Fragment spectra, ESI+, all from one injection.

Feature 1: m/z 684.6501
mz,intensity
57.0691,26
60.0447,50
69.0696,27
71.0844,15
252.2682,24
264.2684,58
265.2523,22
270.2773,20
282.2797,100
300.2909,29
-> C42H86NO5+; most likely C42H85NO5 as [M+H]+. No structure assigned. Likely class: Sphingolipids. Eluted at 989 s.
Peak assignments: 282.2797: C18H36NO+; 265.2523: C18H33O+; 264.2684: C18H34N+; 252.2682: C17H34N+; 69.0696: C5H9+; 60.0447: C2H6NO+; 57.0691: C4H9+

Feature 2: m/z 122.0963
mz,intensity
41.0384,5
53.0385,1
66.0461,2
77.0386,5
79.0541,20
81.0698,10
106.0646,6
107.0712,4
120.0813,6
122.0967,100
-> Composition C8H12N+; not identified further. Likely class: Pyridines and derivatives. Eluted at 987 s.
Peak assignments: 122.0967: C8H12N+ (precursor); 106.0646: C7H8N+; 81.0698: C6H9+; 79.0541: C6H7+; 77.0386: C6H5+; 53.0385: C4H5+; 41.0384: C3H5+

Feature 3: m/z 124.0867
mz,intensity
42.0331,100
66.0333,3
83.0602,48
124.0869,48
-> Composition C6H10N3+; not identified further. Eluted at 988 s.
Peak assignments: 124.0869: C6H10N3+ (precursor); 83.0602: C4H7N2+; 42.0331: C2H4N+

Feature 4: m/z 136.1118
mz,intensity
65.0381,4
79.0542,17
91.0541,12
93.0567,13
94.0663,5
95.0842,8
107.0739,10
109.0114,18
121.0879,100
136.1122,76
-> Composition C9H14N+; not identified further. Eluted at 990 s.
Peak assignments: 136.1122: C9H14N+ (precursor); 121.0879: C8H11N+•; 93.0567: C6H7N+•; 91.0541: C7H7+; 79.0542: C6H7+

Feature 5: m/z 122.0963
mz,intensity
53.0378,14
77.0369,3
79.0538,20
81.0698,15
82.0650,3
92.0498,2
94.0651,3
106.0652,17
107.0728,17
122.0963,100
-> Composition C8H12N+; not identified further. Likely class: Pyridines and derivatives. Eluted at 988 s.
Peak assignments: 122.0963: C8H12N+ (precursor); 107.0728: C7H9N+•; 106.0652: C7H8N+; 94.0651: C6H8N+; 92.0498: C6H6N+; 82.0650: C5H8N+; 81.0698: C6H9+; 79.0538: C6H7+; 53.0378: C4H5+

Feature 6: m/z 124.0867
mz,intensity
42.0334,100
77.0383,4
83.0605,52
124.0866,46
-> Composition C6H10N3+; not identified further. Eluted at 987 s.
Peak assignments: 124.0866: C6H10N3+ (precursor); 83.0605: C4H7N2+; 42.0334: C2H4N+

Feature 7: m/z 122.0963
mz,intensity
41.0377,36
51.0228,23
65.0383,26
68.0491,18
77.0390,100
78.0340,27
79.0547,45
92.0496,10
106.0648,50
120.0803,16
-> C8H12N+; most likely C8H11N as [M+H]+. No structure assigned. Likely class: Pyridines and derivatives. Eluted at 987 s.
Peak assignments: 106.0648: C7H8N+; 92.0496: C6H6N+; 79.0547: C6H7+; 78.0340: C5H4N+; 77.0390: C6H5+; 68.0491: C4H6N+; 65.0383: C5H5+; 51.0228: C4H3+; 41.0377: C3H5+
Chance of each structure for C8H11N [M+H]+: 2,4,6-Trimethylpyridine, Cc1cc(C)nc(C)c1: 28%; 2,3,6-trimethylpyridine, Cc1ccc(C)c(C)n1: 6%; 2,3,5-Trimethylpyridine, Cc1cnc(C)c(C)c1: 4%; something else: 62%

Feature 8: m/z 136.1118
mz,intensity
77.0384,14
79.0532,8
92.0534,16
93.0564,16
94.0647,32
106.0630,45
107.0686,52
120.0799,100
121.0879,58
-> Composition C9H14N+; not identified further. Eluted at 986 s.
Peak assignments: 121.0879: C8H11N+•; 120.0799: C8H10N+; 94.0647: C6H8N+; 93.0564: C6H7N+•; 79.0532: C6H7+; 77.0384: C6H5+

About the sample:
Source: Aspergillus section Flavi
Mass spectrometer: Agilent Quadrupole Time-of-Flight LC/MS
Sample metadata: extract: isopropanol:ethyl acetate (1:3) with 1% formic acid; material: agar culture plugs; time: 7 days; medium: Czapek yeast agar (CYA)
Title: Chemodiversity in Aspergillus section Flavi
